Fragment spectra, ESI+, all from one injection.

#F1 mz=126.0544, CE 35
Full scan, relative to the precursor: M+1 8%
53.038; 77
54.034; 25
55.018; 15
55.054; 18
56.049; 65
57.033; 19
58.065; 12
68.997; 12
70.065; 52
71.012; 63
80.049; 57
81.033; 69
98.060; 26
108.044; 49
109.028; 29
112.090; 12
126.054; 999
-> Composition C6H8NO2+; not identified further. Estimated probability 1.00. Retention 210 s.
Fragment ions: 126.054 C6H8NO2+ precursor; 109.028 C6H5O2+; 108.044 C6H6NO+; 98.060 C5H8NO+; 81.033 C5H5O+; 80.049 C5H6N+; 71.012 C3H3O2+; 70.065 C4H8N+; 68.997 C3HO2+; 57.033 C3H5O+; 56.049 C3H6N+; 55.054 C4H7+; 55.018 C3H3O+; 54.034 C3H4N+; 53.038 C4H5+

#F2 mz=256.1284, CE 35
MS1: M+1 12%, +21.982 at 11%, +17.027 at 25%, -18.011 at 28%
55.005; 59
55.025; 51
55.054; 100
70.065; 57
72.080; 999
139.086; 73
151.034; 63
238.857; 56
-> Composition C11H18N3O4+; not identified further. Estimated probability 0.99. Retention 211 s.
Fragment ions: 139.086 C7H11N2O+; 72.080 C4H10N+; 70.065 C4H8N+; 55.054 C4H7+

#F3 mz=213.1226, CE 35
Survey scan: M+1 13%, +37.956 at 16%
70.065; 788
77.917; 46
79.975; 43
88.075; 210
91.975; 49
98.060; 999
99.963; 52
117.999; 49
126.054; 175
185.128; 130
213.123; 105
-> Likely formula C10H16N2O3 ([M+H]+, ion C10H17N2O3+). Estimated probability 0.97. Retention 211 s.
Fragment ions: 213.123 C10H17N2O3+ precursor; 185.128 C9H17N2O2+; 126.054 C6H8NO2+; 98.060 C5H8NO+; 88.075 C4H10NO+; 70.065 C4H8N+
Possible structures for C10H16N2O3 [M+H]+ (probability): 2-(morpholine-4-carbonyl)pyrrolidine-1-carbaldehyde, O=CN1CCCC1C(=O)N1CCOCC1: 0.31; not listed: 0.69

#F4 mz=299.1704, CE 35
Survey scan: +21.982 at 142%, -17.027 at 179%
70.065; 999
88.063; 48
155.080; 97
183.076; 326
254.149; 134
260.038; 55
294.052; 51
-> Composition C13H23N4O4+; not identified further. Estimated probability 0.98. Retention 212 s.
Fragment ions: 254.149 C12H20N3O3+; 183.076 C8H11N2O3+; 155.080 C7H11N2O2+; 70.065 C4H8N+

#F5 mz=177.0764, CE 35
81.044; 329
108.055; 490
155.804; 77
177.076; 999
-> Composition C8H9N4O+; not identified further. Estimated probability 0.99. Retention 212 s.
Fragment ions: 177.076 C8H9N4O+ precursor; 108.055 C5H6N3+; 81.044 C4H5N2+

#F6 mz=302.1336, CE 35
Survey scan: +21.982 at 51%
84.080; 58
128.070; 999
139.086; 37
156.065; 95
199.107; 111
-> Likely formula C12H19N3O6 ([M+H]+, ion C12H20N3O6+). Estimated probability 0.99. Retention 212 s.
Fragment ions: 199.107 C9H15N2O3+; 156.065 C7H10NO3+; 128.070 C6H10NO2+; 84.080 C5H10N+
Possible structures for C12H19N3O6 [M+H]+ (probability): COC(=O)N1CCCC1C(=O)NC(C)C(=O)NCC(=O)O (in silico): 0.21; not listed: 0.79

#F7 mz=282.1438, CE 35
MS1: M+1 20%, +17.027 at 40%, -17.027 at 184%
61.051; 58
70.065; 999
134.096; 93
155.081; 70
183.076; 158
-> Tentative composition C13H20N3O4+. Estimated probability 0.78. Retention 213 s.
Fragment ions: 183.076 C8H11N2O3+; 155.081 C7H11N2O2+; 134.096 C9H12N+; 70.065 C4H8N+

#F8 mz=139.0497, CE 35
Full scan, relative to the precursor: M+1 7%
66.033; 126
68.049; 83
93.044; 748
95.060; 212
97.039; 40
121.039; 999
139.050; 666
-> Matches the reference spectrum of Urocanic acid. Formula C6H6N2O2, ion [M+H]+, structure O=C(O)C=Cc1cnc[nH]1. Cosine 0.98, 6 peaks. Retention 213 s.
Fragment ions: 139.050 C6H7N2O2+ precursor; 121.039 C6H5N2O+; 97.039 C4H5N2O+; 95.060 C5H7N2+; 93.044 C5H5N2+; 68.049 C4H6N+; 66.033 C4H4N+

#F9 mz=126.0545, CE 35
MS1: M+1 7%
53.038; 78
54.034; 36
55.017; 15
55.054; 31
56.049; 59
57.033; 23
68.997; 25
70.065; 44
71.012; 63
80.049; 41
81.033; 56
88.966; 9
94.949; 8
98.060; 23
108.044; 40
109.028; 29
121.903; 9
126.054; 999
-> Composition C6H8NO2+; not identified further. Estimated probability 1.00. Retention 213 s.
Fragment ions: 126.054 C6H8NO2+ precursor; 109.028 C6H5O2+; 108.044 C6H6NO+; 98.060 C5H8NO+; 81.033 C5H5O+; 80.049 C5H6N+; 71.012 C3H3O2+; 70.065 C4H8N+; 68.997 C3HO2+; 57.033 C3H5O+; 56.049 C3H6N+; 55.054 C4H7+; 55.017 C3H3O+; 54.034 C3H4N+; 53.038 C4H5+

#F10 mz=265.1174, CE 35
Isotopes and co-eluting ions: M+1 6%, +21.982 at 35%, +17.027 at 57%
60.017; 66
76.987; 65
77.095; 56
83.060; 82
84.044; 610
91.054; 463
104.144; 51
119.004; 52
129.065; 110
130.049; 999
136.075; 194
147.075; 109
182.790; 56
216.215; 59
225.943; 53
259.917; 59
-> Phenylacetylglutamine, C13H16N2O4, [M+H]+, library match (level 2). SMILES N=C(O)CCC(N=C(O)Cc1ccccc1)C(=O)O. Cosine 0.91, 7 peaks. Retention 213 s.
Fragment ions: 147.075 C5H11N2O3+; 136.075 C8H10NO+; 130.049 C5H8NO3+; 129.065 C5H9N2O2+; 91.054 C7H7+ benzyl/tropylium; 84.044 C4H6NO+; 83.060 C4H7N2+

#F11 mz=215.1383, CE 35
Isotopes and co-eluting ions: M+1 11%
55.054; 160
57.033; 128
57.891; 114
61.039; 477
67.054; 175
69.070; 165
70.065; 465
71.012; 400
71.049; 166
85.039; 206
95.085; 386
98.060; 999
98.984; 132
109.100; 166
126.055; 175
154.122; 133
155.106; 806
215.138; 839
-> Likely formula C10H18N2O3 ([M+H]+, ion C10H19N2O3+). Estimated probability 0.97. Retention 214 s.
Fragment ions: 215.138 C10H19N2O3+ precursor; 155.106 C9H15O2+; 154.122 C9H16NO+; 126.055 C6H8NO2+; 109.100 C8H13+; 98.060 C5H8NO+; 95.085 C7H11+; 85.039 C3H5N2O+; 71.049 C4H7O+; 71.012 C3H3O2+; 70.065 C4H8N+; 69.070 C5H9+; 67.054 C5H7+; 57.033 C3H5O+; 55.054 C4H7+
Possible structures for C10H18N2O3 [M+H]+ (probability): Dethiobiotin, CC1NC(=O)NC1CCCCCC(=O)O: 0.36; COC(=O)CC1NC(=O)NC1CC(C)C: 0.05; CCCCCCC(=O)CC(=O)NC(N)=O (in silico): 0.04; not listed: 0.55

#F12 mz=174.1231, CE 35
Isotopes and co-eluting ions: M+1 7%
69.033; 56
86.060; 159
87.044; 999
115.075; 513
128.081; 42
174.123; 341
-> Likely formula C7H15N3O2 ([M+H]+, ion C7H16N3O2+). Estimated probability 0.98. Retention 214 s.
Fragment ions: 174.123 C7H16N3O2+ precursor; 128.081 C5H10N3O+; 115.075 C6H11O2+; 87.044 C4H7O2+; 86.060 C4H8NO+; 69.033 C4H5O+
Possible structures for C7H15N3O2 [M+H]+ (probability): ethyl 4-(diaminomethylideneamino)butanoate, CCOC(=O)CCCNC(=N)N (in silico): 0.17; not listed: 0.83

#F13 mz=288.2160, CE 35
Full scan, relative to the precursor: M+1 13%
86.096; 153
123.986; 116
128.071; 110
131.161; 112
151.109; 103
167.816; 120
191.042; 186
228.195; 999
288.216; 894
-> Composition C15H30NO4+; not identified further. Estimated probability 0.98. Retention 215 s.
Fragment ions: 288.216 C15H30NO4+ precursor; 228.195 C13H26NO2+; 128.071 C6H10NO2+; 86.096 C5H12N+

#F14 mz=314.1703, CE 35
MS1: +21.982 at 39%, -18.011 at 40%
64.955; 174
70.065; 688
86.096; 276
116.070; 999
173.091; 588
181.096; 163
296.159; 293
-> Likely formula C14H23N3O5 ([M+H]+, ion C14H24N3O5+). Estimated probability 0.99. Retention 216 s.
Fragment ions: 296.159 C14H22N3O4+; 181.096 C9H13N2O2+; 173.091 C7H13N2O3+; 116.070 C5H10NO2+; 86.096 C5H12N+; 70.065 C4H8N+
Possible structures for C14H23N3O5 [M+H]+ (probability): CC(C)CC(NC=O)C(=O)NCC(=O)N1CCCC1C(=O)O (in silico): 0.09; CCC(C)C(NC=O)C(=O)NCC(=O)N1CCCC1C(=O)O (in silico): 0.05; not listed: 0.86

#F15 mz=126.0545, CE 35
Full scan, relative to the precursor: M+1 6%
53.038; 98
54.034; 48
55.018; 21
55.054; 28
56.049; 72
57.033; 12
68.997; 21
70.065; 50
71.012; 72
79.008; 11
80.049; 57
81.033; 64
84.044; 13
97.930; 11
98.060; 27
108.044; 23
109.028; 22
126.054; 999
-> Composition C6H8NO2+; not identified further. Estimated probability 1.00. Retention 217 s.
Fragment ions: 126.054 C6H8NO2+ precursor; 109.028 C6H5O2+; 108.044 C6H6NO+; 98.060 C5H8NO+; 84.044 C4H6NO+; 81.033 C5H5O+; 80.049 C5H6N+; 71.012 C3H3O2+; 70.065 C4H8N+; 68.997 C3HO2+; 57.033 C3H5O+; 56.049 C3H6N+; 55.054 C4H7+; 55.018 C3H3O+; 54.034 C3H4N+; 53.038 C4H5+

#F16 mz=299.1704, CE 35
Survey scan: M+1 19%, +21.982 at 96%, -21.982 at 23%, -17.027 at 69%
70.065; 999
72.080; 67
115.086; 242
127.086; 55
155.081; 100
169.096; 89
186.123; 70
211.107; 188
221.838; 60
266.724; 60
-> Likely formula C13H22N4O4 ([M+H]+, ion C13H23N4O4+). Estimated probability 0.92. Retention 217 s.
Fragment ions: 211.107 C10H15N2O3+; 186.123 C8H16N3O2+; 169.096 C8H13N2O2+; 155.081 C7H11N2O2+; 127.086 C6H11N2O+; 115.086 C5H11N2O+; 72.080 C4H10N+; 70.065 C4H8N+
Possible structures for C13H22N4O4 [M+H]+ (probability): CC(C)C(NC=O)C(=O)NCC(=O)N1CCCC1C(N)=O (in silico): 0.13; not listed: 0.87

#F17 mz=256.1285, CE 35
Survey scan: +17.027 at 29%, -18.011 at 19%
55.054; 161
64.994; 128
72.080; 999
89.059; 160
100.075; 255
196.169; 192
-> Composition C11H18N3O4+; not identified further. Estimated probability 0.99. Retention 217 s.
Fragment ions: 100.075 C5H10NO+; 89.059 C4H9O2+; 72.080 C4H10N+; 55.054 C4H7+

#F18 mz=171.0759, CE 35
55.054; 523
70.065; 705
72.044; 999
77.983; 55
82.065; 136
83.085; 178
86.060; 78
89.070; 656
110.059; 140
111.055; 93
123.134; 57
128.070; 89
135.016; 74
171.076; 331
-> Composition C7H11N2O3+; not identified further. Estimated probability 0.99. Retention 217 s.
Fragment ions: 171.076 C7H11N2O3+ precursor; 128.070 C6H10NO2+; 111.055 C5H7N2O+; 110.059 C6H8NO+; 89.070 C3H9N2O+; 86.060 C4H8NO+; 83.085 C6H11+; 82.065 C5H8N+; 72.044 C3H6NO+; 70.065 C4H8N+; 55.054 C4H7+

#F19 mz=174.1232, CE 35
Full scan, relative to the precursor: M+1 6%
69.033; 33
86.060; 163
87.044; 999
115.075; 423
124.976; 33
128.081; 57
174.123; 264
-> Likely formula C7H15N3O2 ([M+H]+, ion C7H16N3O2+). Estimated probability 0.98. Retention 218 s.
Fragment ions: 174.123 C7H16N3O2+ precursor; 128.081 C5H10N3O+; 115.075 C6H11O2+; 87.044 C4H7O2+; 86.060 C4H8NO+
Possible structures for C7H15N3O2 [M+H]+ (probability): ethyl 4-(diaminomethylideneamino)butanoate, CCOC(=O)CCCNC(=N)N (in silico): 0.17; not listed: 0.83

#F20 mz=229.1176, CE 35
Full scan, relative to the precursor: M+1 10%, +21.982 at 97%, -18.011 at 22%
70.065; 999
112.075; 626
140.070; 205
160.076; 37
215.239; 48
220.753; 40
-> Likely formula C10H16N2O4 ([M+H]+, ion C10H17N2O4+). Estimated probability 1.00. Retention 218 s.
Fragment ions: 140.070 C7H10NO2+; 112.075 C6H10NO+; 70.065 C4H8N+
Possible structures for C10H16N2O4 [M+H]+ (probability): CC(=O)N1CCCC1C(=O)NC(C)C(=O)O (in silico): 0.11; not listed: 0.89

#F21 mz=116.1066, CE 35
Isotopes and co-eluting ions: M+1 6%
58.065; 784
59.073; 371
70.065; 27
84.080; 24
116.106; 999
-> Composition C6H14NO+; not identified further. Estimated probability 1.00. Retention 218 s.
Fragment ions: 116.106 C6H14NO+ precursor; 58.065 C3H8N+

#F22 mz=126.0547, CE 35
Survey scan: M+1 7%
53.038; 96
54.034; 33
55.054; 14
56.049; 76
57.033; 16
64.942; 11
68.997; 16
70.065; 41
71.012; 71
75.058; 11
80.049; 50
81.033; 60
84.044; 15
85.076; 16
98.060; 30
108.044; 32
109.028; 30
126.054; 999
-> Composition C6H8NO2+; not identified further. Possibly formed in the source. Estimated probability 1.00. Retention 219 s.
Fragment ions: 126.054 C6H8NO2+ precursor; 109.028 C6H5O2+; 108.044 C6H6NO+; 98.060 C5H8NO+; 84.044 C4H6NO+; 81.033 C5H5O+; 80.049 C5H6N+; 71.012 C3H3O2+; 70.065 C4H8N+; 68.997 C3HO2+; 57.033 C3H5O+; 56.049 C3H6N+; 55.054 C4H7+; 54.034 C3H4N+; 53.038 C4H5+

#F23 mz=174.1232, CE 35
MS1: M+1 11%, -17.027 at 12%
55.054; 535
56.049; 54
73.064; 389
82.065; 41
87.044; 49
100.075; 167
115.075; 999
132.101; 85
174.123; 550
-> Likely formula C7H15N3O2 ([M+H]+, ion C7H16N3O2+). Estimated probability 0.99. Retention 221 s.
Fragment ions: 174.123 C7H16N3O2+ precursor; 132.101 C6H14NO2+; 115.075 C6H11O2+; 100.075 C5H10NO+; 87.044 C4H7O2+; 82.065 C5H8N+; 73.064 C4H9O+; 56.049 C3H6N+; 55.054 C4H7+

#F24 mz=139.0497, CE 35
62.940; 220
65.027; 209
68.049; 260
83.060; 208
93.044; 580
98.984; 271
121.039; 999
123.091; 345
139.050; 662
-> Likely formula C6H6N2O2 ([M+H]+, ion C6H7N2O2+). Estimated probability 0.96. Retention 222 s.
Fragment ions: 139.050 C6H7N2O2+ precursor; 121.039 C6H5N2O+; 93.044 C5H5N2+; 83.060 C4H7N2+; 68.049 C4H6N+
Possible structures for C6H6N2O2 [M+H]+ (probability): Urocanic acid, O=C(O)C=Cc1cnc[nH]1: 0.19; 2-aminonicotinic acid, Nc1ncccc1C(=O)O: 0.08; 2-hydroxy-2-pyrazin-2-ylacetaldehyde, O=CC(O)c1cnccn1: 0.03; not listed: 0.70

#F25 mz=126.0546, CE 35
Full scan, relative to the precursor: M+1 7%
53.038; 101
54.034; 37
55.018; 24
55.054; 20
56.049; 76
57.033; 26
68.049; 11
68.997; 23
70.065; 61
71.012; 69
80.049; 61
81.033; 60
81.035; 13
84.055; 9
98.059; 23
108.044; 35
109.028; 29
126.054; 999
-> Composition C6H8NO2+; not identified further. Estimated probability 1.00. Retention 222 s.
Fragment ions: 126.054 C6H8NO2+ precursor; 109.028 C6H5O2+; 108.044 C6H6NO+; 98.059 C5H8NO+; 81.033 C5H5O+; 80.049 C5H6N+; 71.012 C3H3O2+; 70.065 C4H8N+; 68.997 C3HO2+; 68.049 C4H6N+; 57.033 C3H5O+; 56.049 C3H6N+; 55.054 C4H7+; 55.018 C3H3O+; 54.034 C3H4N+; 53.038 C4H5+

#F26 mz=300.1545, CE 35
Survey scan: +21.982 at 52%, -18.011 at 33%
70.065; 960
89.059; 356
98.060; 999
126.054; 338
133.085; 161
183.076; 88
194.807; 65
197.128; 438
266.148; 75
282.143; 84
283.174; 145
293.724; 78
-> Likely formula C13H21N3O5 ([M+H]+, ion C13H22N3O5+). Estimated probability 0.94. Retention 223 s.
Fragment ions: 282.143 C13H20N3O4+; 197.128 C10H17N2O2+; 183.076 C8H11N2O3+; 133.085 C6H13O3+; 126.054 C6H8NO2+; 98.060 C5H8NO+; 89.059 C4H9O2+; 70.065 C4H8N+
Possible structures for C13H21N3O5 [M+H]+ (probability): CC(C)C(NC(=O)C1CCCN1C=O)C(=O)NCC(=O)O (in silico): 0.14; CC(C)C(NC(=O)CNC(=O)C1CCCN1C=O)C(=O)O (in silico): 0.07; not listed: 0.79

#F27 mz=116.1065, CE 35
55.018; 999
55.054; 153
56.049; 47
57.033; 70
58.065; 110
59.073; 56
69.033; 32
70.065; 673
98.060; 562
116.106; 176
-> Composition C6H14NO+; not identified further. Estimated probability 1.00. Retention 224 s.
Fragment ions: 116.106 C6H14NO+ precursor; 70.065 C4H8N+; 58.065 C3H8N+; 57.033 C3H5O+; 56.049 C3H6N+; 55.054 C4H7+; 55.018 C3H3O+

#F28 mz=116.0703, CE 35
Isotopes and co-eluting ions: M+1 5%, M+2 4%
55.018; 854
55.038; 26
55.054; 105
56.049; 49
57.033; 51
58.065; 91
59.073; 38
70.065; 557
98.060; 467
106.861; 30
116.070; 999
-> Likely formula C5H9NO2 ([M+H]+, ion C5H10NO2+). Estimated probability 0.94. Retention 225 s.
Fragment ions: 116.070 C5H10NO2+ precursor; 98.060 C5H8NO+; 70.065 C4H8N+; 58.065 C3H8N+; 57.033 C3H5O+; 56.049 C3H6N+; 55.054 C4H7+; 55.018 C3H3O+
Possible structures for C5H9NO2 [M+H]+ (probability): 5-(hydroxymethyl)pyrrolidin-2-one, O=C1CCC(CO)N1: 0.07; 5-iminopentanoic acid, N=CCCCC(=O)O: 0.04; not listed: 0.89

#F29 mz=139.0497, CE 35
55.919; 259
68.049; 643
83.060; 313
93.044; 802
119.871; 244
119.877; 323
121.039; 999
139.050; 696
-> Likely formula C6H6N2O2 ([M+H]+, ion C6H7N2O2+). Estimated probability 0.93. Retention 225 s.
Fragment ions: 139.050 C6H7N2O2+ precursor; 121.039 C6H5N2O+; 93.044 C5H5N2+; 83.060 C4H7N2+; 68.049 C4H6N+
Possible structures for C6H6N2O2 [M+H]+ (probability): Urocanic acid, O=C(O)C=Cc1cnc[nH]1: 0.22; 2-aminonicotinic acid, Nc1ncccc1C(=O)O: 0.08; not listed: 0.70

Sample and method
Instrument: Obitrap ID-X Tribrid
Study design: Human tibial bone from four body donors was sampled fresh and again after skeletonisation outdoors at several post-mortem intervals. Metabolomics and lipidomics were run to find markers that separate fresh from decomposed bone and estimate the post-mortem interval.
Run type: pooled QC
Method: HILIC, positive ESI, metabolomics
Sample metadata: material: Bone
Title: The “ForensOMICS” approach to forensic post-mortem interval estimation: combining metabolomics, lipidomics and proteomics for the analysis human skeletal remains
